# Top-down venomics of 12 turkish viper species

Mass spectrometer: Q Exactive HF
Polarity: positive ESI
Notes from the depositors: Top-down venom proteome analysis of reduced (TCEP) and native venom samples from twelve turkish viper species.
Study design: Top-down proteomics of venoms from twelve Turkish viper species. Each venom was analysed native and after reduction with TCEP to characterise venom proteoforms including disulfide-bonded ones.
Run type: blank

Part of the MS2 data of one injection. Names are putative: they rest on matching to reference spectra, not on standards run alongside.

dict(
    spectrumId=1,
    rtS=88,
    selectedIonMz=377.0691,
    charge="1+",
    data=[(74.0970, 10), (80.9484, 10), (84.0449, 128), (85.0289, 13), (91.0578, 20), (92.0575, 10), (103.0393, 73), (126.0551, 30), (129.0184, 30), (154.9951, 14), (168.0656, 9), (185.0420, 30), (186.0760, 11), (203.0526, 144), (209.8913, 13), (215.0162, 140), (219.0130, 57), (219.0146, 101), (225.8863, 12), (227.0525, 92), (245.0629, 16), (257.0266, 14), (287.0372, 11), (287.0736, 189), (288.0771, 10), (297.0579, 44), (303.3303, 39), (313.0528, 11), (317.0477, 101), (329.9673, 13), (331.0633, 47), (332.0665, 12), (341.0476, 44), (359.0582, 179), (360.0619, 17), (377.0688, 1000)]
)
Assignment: Ion C12H18NaO12+, likely [M+Na]+ of C12H18O12; structure open. Estimated probability 0.94.
Chance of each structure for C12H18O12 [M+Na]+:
O=CC(O)C(O)C(O)C(O)COC(=O)CC(O)(CC(=O)O)C(=O)O, p=0.17
O=C(O)CC(O)(CC(=O)OCC1OC(O)C(O)C(O)C1O)C(=O)O (in silico), p=0.06
none of these, p=0.77
Peak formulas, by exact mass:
m/z 85.0289 C4H5O2+
m/z 103.0393 C4H7O3+
m/z 129.0184 C5H5O4+
m/z 154.9951 C4H4NaO5+
m/z 185.0420 C6H10NaO5+
m/z 203.0526 C6H12NaO6+
m/z 215.0162 C6H8NaO7+
m/z 219.0146 C7H7O8+
m/z 227.0525 C8H12NaO6+
m/z 245.0629 C8H14NaO7+
m/z 257.0266 C8H10NaO8+
m/z 287.0372 C9H12NaO9+ loss of C3H6O3
m/z 287.0736 C10H16NaO8+ loss of C2H2O4
m/z 297.0579 C11H14NaO8+ loss of CH4O4
m/z 313.0528 C11H14NaO9+ loss of CH2O2 + H2O
m/z 317.0477 C10H14NaO10+ loss of C2H4O2
m/z 331.0633 C11H16NaO10+ loss of CH2O2
m/z 359.0582 C12H16NaO11+ loss of H2O
m/z 377.0688 precursor

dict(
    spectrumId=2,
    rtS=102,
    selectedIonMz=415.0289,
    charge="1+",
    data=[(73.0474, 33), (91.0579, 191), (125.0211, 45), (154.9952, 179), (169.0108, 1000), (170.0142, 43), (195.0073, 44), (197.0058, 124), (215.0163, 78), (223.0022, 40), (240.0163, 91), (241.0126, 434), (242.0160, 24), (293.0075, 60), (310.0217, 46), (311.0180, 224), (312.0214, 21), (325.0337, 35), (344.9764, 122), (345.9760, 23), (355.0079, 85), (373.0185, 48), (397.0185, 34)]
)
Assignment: No annotation.

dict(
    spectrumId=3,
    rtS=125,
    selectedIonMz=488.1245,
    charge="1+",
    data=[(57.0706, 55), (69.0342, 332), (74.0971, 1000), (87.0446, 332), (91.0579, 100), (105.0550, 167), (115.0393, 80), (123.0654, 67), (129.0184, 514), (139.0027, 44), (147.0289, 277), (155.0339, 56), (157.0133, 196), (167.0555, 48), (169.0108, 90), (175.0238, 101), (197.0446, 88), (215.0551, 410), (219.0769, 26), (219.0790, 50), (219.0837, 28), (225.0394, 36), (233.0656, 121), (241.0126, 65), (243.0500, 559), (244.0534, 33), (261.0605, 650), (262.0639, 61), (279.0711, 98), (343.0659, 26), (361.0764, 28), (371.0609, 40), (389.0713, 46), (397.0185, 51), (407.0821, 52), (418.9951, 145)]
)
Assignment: Composition C16H26NO16+; not identified further. Likely class: Carboxylic acids and derivatives. Estimated probability 0.99.
Peak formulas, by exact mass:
m/z 57.0706 C4H9+
m/z 69.0342 C4H5O+
m/z 87.0446 C4H7O2+
m/z 105.0550 C4H9O3+
m/z 115.0393 C5H7O3+
m/z 123.0654 C4H11O4+
m/z 129.0184 C5H5O4+
m/z 147.0289 C5H7O5+
m/z 155.0339 C7H7O4+
m/z 157.0133 C6H5O5+
m/z 175.0238 C6H7O6+
m/z 197.0446 C9H9O5+
m/z 215.0551 C9H11O6+
m/z 233.0656 C9H13O7+
m/z 243.0500 C10H11O7+
m/z 261.0605 C10H13O8+
m/z 279.0711 C10H15O9+
m/z 371.0609 C15H15O11+
m/z 389.0713 C15H17O12+ loss of CH9NO4
m/z 407.0821 C15H19O13+ loss of CH7NO3

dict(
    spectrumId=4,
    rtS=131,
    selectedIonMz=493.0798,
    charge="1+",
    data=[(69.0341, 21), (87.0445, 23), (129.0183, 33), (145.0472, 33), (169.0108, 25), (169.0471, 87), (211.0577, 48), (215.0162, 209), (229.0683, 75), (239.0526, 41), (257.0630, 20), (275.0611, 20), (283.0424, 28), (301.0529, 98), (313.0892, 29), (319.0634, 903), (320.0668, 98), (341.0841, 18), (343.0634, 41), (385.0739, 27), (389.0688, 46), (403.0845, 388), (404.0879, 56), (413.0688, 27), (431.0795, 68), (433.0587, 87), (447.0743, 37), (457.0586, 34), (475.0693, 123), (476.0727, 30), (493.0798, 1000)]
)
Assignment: Ion C16H22NaO16+, likely [M+Na]+ of C16H22O16; structure open. Likely class: Carboxylic acids and derivatives. Estimated probability 0.99.
Chance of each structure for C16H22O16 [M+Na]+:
O=C(O)CC(O)(CC(=O)OCC(O)C(O)COC(=O)CC(O)(CC(=O)O)C(=O)O)C(=O)O (in silico), p=0.18
O=C(O)CC(O)(CC(=O)OCC(O)C(CO)OC(=O)CC(O)(CC(=O)O)C(=O)O)C(=O)O (in silico), p=0.03
none of these, p=0.79
Peak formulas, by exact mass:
m/z 169.0471 C6H10NaO4+
m/z 211.0577 C8H12NaO5+
m/z 215.0162 C6H8NaO7+
m/z 229.0683 C8H14NaO6+
m/z 239.0526 C9H12NaO6+
m/z 301.0529 C10H14NaO9+
m/z 319.0634 C10H16NaO10+
m/z 343.0634 C12H16NaO10+
m/z 389.0688 C13H18NaO12+
m/z 403.0845 C14H20NaO12+ loss of C2H2O4
m/z 431.0795 C15H20NaO13+ loss of CH2O3
m/z 433.0587 C14H18NaO14+ loss of C2H4O2
m/z 447.0743 C15H20NaO14+ loss of CH2O2
m/z 475.0693 C16H20NaO15+ loss of H2O
m/z 493.0798 precursor

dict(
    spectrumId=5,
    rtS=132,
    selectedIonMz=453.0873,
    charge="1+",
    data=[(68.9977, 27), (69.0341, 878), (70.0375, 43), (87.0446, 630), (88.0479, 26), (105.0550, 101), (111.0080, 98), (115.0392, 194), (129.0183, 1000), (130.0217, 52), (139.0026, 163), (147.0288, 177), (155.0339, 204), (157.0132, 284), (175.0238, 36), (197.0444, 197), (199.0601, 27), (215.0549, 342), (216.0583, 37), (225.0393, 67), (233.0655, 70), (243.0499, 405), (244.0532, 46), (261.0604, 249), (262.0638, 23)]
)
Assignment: Ion C16H21O15+, likely [M+H]+ of C16H20O15; structure open. Estimated probability 0.81.
Peak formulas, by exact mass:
m/z 69.0341 C4H5O+
m/z 87.0446 C4H7O2+
m/z 105.0550 C4H9O3+
m/z 111.0080 C5H3O3+
m/z 115.0392 C5H7O3+
m/z 129.0183 C5H5O4+
m/z 147.0288 C5H7O5+
m/z 155.0339 C7H7O4+
m/z 157.0132 C6H5O5+
m/z 197.0444 C9H9O5+
m/z 215.0549 C9H11O6+
m/z 233.0655 C9H13O7+
m/z 243.0499 C10H11O7+
m/z 261.0604 C10H13O8+

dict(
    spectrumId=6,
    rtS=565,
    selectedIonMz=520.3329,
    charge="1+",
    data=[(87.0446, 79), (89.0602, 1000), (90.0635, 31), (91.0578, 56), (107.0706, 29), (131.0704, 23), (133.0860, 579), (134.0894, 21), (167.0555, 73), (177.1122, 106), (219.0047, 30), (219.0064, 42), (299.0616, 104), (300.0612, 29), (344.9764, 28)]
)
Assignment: C22H46O12, [M+NH4]+: undecaethylene glycol or an isomer (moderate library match). C(COCCOCCOCCOCCO)OCCOCCOCCOCCOCCOCCO. Class: Organic oxygen compounds / Organooxygen compounds.
Peak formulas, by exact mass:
m/z 87.0446 C4H7O2+
m/z 89.0602 C4H9O2+
m/z 131.0704 C6H11O3+
m/z 133.0860 C6H13O3+
m/z 177.1122 C8H17O4+

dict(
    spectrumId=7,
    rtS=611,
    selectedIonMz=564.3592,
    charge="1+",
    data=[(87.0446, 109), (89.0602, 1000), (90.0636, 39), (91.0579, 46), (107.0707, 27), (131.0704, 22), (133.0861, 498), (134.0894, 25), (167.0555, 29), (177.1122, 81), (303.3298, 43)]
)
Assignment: Level 3: C24H50O13 | [M+NH4]+ | dodecaethylene glycol or isomer | OCCOCCOCCOCCOCCOCCOCCOCCOCCOCCOCCOCCO. Class: Organic oxygen compounds > Organooxygen compounds.
Peak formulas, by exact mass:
m/z 87.0446 C4H7O2+
m/z 89.0602 C4H9O2+
m/z 131.0704 C6H11O3+
m/z 133.0861 C6H13O3+
m/z 177.1122 C8H17O4+

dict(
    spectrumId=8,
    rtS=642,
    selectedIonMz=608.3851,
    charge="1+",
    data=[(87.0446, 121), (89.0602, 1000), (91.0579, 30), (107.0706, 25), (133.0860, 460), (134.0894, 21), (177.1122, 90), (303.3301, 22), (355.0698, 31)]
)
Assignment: [M+NH4]+ of C26H54O14. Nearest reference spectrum HO-PEG13-OH, OCCOCCOCCOCCOCCOCCOCCOCCOCCOCCOCCOCCOCCO; the fit is partial, so an isomer is as likely.
Peak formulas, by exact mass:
m/z 87.0446 C4H7O2+
m/z 89.0602 C4H9O2+
m/z 133.0860 C6H13O3+
m/z 177.1122 C8H17O4+

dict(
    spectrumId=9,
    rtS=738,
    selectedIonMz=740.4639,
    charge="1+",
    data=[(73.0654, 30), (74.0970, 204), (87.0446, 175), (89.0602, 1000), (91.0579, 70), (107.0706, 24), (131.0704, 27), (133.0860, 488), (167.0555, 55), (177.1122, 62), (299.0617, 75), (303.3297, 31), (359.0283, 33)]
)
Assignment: Composition C32H70NO17+; not identified further. Likely class: Organooxygen compounds. Estimated probability 0.91.
Peak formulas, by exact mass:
m/z 87.0446 C4H7O2+
m/z 89.0602 C4H9O2+
m/z 133.0860 C6H13O3+
m/z 177.1122 C8H17O4+

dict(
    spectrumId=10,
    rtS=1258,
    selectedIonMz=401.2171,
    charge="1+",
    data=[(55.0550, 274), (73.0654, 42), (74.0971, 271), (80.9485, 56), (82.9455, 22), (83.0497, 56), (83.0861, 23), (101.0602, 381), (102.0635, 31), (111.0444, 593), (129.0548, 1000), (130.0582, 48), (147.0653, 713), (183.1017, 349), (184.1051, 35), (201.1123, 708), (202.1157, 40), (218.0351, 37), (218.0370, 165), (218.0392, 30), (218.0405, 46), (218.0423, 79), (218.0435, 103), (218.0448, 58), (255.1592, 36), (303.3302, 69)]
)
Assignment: Composition C20H33O8+; not identified further. Likely class: Carboxylic acids and derivatives. Estimated probability 1.00.
Peak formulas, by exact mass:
m/z 55.0550 C4H7+
m/z 73.0654 C4H9O+
m/z 83.0497 C5H7O+
m/z 101.0602 C5H9O2+
m/z 111.0444 C6H7O2+
m/z 129.0548 C6H9O3+
m/z 147.0653 C6H11O4+
m/z 183.1017 C10H15O3+
m/z 201.1123 C10H17O4+
m/z 218.0435 C8H10O7+•

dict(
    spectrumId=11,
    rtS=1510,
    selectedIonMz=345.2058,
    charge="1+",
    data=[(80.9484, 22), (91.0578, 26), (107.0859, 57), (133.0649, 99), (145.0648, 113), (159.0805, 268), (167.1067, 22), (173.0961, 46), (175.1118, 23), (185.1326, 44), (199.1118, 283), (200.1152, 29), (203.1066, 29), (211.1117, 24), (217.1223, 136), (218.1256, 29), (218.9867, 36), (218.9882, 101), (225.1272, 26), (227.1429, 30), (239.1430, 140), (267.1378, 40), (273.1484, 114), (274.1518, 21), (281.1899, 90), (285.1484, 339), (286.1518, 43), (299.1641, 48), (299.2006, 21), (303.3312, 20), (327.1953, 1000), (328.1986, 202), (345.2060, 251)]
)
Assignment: Ion C21H29O4+, likely [M+H]+ of C21H28O4; structure open. Estimated probability 0.73.
Chance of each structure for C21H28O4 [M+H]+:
Methyl 15-hydroxy-7-oxodehydroabietate, COC(=O)C1(C)CCCC2(C)c3ccc(C(C)(C)O)cc3C(=O)CC12, p=0.08
CC(C)c1cc2c(cc1C(=O)O)C1(C)CCCC(C)(C(=O)O)C1CC2, p=0.07
CC12CCC3c4ccc(O)cc4CCC3C1C(CCC(=O)O)CC2O, p=0.04
CCC(C)(O)c1ccc2c(c1)C(=O)CC1C(C)(C(=O)O)CCCC21C (in silico), p=0.03
none of these, p=0.78
Peak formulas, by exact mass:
m/z 107.0859 C8H11+
m/z 133.0649 C9H9O+
m/z 145.0648 C10H9O+
m/z 159.0805 C11H11O+
m/z 173.0961 C12H13O+
m/z 185.1326 C14H17+
m/z 199.1118 C14H15O+
m/z 217.1223 C14H17O2+
m/z 239.1430 C17H19O+
m/z 267.1378 C18H19O2+ loss of C3H10O2
m/z 273.1484 C17H21O3+ loss of C4H8O
m/z 281.1899 C20H25O+ loss of CH2O2 + H2O
m/z 285.1484 C18H21O3+ loss of C3H8O
m/z 299.1641 C19H23O3+ loss of C2H6O
m/z 327.1953 C21H27O3+ loss of H2O
m/z 345.2060 precursor

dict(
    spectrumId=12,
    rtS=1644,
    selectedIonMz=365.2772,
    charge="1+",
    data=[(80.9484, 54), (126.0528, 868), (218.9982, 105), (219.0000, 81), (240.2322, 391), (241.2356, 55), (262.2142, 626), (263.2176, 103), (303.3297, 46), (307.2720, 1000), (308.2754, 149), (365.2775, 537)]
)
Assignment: Lauramidopropyl betaine, CCCCCCCCCCCC(=O)NCCC[N+](C)(C)CC(=O)[O-] or a close isomer (C19H38N2O3, [M+Na]+). Likely class: Carboxylic acids and derivatives. Estimated probability 0.92.
Chance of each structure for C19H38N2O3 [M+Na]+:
Lauramidopropyl betaine, CCCCCCCCCCCC(=O)NCCC[N+](C)(C)CC(=O)[O-], p=0.92
none of these, p=0.08
Peak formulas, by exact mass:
m/z 126.0528 C4H9NNaO2+
m/z 240.2322 C15H30NO+
m/z 262.2142 C15H29NNaO+
m/z 307.2720 C17H36N2NaO+ loss of C2H2O2
m/z 365.2775 precursor

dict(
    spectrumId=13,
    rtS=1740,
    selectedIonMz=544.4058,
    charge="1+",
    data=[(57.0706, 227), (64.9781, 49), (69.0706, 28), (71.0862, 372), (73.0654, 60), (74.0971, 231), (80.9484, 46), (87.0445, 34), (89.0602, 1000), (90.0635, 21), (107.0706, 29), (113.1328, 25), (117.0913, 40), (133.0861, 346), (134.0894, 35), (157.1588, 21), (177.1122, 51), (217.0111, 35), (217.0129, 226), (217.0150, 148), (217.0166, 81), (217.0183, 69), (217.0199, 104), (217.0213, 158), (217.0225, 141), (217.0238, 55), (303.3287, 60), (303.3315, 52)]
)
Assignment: Composition C26H58NO10+; not identified further. Likely class: Organooxygen compounds. Estimated probability 1.00.
Peak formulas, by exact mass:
m/z 57.0706 C4H9+
m/z 71.0862 C5H11+
m/z 73.0654 C4H9O+
m/z 89.0602 C4H9O2+
m/z 133.0861 C6H13O3+
m/z 177.1122 C8H17O4+
m/z 217.0199 C4H9O10+

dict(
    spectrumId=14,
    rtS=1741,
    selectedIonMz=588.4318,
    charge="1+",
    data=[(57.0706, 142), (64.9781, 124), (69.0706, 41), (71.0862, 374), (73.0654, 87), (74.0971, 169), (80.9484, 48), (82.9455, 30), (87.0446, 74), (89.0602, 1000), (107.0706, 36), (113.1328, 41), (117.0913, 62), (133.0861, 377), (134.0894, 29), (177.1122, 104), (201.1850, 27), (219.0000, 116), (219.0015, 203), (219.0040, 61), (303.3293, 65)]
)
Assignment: Ion C28H62NO11+, likely [M+NH4]+ of C28H58O11; structure open. Likely class: Organooxygen compounds. Estimated probability 0.95.
Chance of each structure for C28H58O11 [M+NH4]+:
CCCCCCCCOCCOCCOCCOCCOCCOCCOCCOCCOCCOCCO, p=0.50
CCCCC(CC)COCCOCCOCCOCCOCCOCCOCCOCCOCCOCCO, p=0.06
none of these, p=0.44
Peak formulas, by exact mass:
m/z 57.0706 C4H9+
m/z 69.0706 C5H9+
m/z 71.0862 C5H11+
m/z 73.0654 C4H9O+
m/z 87.0446 C4H7O2+
m/z 89.0602 C4H9O2+
m/z 113.1328 C8H17+
m/z 117.0913 C6H13O2+
m/z 133.0861 C6H13O3+
m/z 177.1122 C8H17O4+

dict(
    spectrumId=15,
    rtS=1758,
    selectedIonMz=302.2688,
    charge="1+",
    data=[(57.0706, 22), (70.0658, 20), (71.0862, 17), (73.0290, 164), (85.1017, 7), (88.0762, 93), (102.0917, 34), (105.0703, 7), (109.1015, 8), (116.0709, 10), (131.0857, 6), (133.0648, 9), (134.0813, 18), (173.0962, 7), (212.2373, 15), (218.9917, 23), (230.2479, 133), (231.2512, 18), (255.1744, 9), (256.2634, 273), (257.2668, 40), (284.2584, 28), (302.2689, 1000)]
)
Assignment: Ion C17H36NO3+, likely [M+H]+ of C17H35NO3; structure open. Estimated probability 0.74.
Peak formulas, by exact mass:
m/z 57.0706 C4H9+
m/z 70.0658 C4H8N+
m/z 71.0862 C5H11+
m/z 73.0290 C3H5O2+
m/z 88.0762 C4H10NO+
m/z 102.0917 C5H12NO+
m/z 134.0813 C5H12NO3+
m/z 212.2373 C14H30N+ loss of C3H6O3
m/z 230.2479 C14H32NO+ loss of C3H4O2
m/z 256.2634 C16H34NO+ loss of CH2O2
m/z 284.2584 C17H34NO2+ loss of H2O
m/z 302.2689 precursor

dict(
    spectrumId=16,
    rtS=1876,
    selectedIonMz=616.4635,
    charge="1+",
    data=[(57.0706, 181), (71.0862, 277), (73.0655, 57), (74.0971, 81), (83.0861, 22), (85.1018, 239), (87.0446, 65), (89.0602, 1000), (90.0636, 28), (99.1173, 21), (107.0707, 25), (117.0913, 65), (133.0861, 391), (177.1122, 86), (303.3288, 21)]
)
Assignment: Composition C30H66NO11+; not identified further. Likely class: Organooxygen compounds. Estimated probability 0.99.
Peak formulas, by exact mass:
m/z 57.0706 C4H9+
m/z 71.0862 C5H11+
m/z 73.0655 C4H9O+
m/z 85.1018 C6H13+
m/z 87.0446 C4H7O2+
m/z 89.0602 C4H9O2+
m/z 117.0913 C6H13O2+
m/z 133.0861 C6H13O3+
m/z 177.1122 C8H17O4+

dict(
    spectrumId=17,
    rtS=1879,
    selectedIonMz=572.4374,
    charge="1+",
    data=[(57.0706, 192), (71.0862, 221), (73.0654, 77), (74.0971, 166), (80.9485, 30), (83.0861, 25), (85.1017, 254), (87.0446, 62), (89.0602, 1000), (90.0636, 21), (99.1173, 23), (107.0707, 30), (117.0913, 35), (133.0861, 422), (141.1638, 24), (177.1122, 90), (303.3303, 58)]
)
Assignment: Composition C28H62NO10+; not identified further. Likely class: Organooxygen compounds. Estimated probability 1.00.
Peak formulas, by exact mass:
m/z 57.0706 C4H9+
m/z 71.0862 C5H11+
m/z 73.0654 C4H9O+
m/z 85.1017 C6H13+
m/z 87.0446 C4H7O2+
m/z 89.0602 C4H9O2+
m/z 133.0861 C6H13O3+
m/z 177.1122 C8H17O4+

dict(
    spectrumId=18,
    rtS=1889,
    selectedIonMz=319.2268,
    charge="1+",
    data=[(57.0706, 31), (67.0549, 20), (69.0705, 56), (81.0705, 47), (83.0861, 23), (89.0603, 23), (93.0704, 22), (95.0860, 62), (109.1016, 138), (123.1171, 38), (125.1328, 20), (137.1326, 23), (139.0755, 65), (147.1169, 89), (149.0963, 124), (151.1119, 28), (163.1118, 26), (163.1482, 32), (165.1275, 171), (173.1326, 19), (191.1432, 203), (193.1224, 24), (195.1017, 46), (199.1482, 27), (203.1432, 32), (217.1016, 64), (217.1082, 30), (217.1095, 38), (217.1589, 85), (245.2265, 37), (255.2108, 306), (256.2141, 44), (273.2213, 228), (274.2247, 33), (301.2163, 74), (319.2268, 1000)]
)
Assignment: Ion C20H31O3+, likely [M+H]+ of C20H30O3; structure open. Likely class: Prenol lipids. Estimated probability 0.92.
Peak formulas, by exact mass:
m/z 57.0706 C4H9+
m/z 67.0549 C5H7+
m/z 69.0705 C5H9+
m/z 81.0705 C6H9+
m/z 83.0861 C6H11+
m/z 93.0704 C7H9+
m/z 95.0860 C7H11+
m/z 109.1016 C8H13+
m/z 123.1171 C9H15+
m/z 125.1328 C9H17+
m/z 137.1326 C10H17+
m/z 139.0755 C8H11O2+
m/z 147.1169 C11H15+
m/z 149.0963 C10H13O+
m/z 151.1119 C10H15O+
m/z 163.1118 C11H15O+
m/z 163.1482 C12H19+
m/z 165.1275 C11H17O+
m/z 173.1326 C13H17+
m/z 191.1432 C13H19O+
m/z 193.1224 C12H17O2+
m/z 195.1017 C11H15O3+
m/z 199.1482 C15H19+
m/z 203.1432 C14H19O+
m/z 217.1589 C15H21O+
m/z 245.2265 C18H29+ loss of C2H2O3
m/z 255.2108 C19H27+ loss of CH2O2 + H2O
m/z 273.2213 C19H29O+ loss of CH2O2
m/z 301.2163 C20H29O2+ loss of H2O
m/z 319.2268 precursor
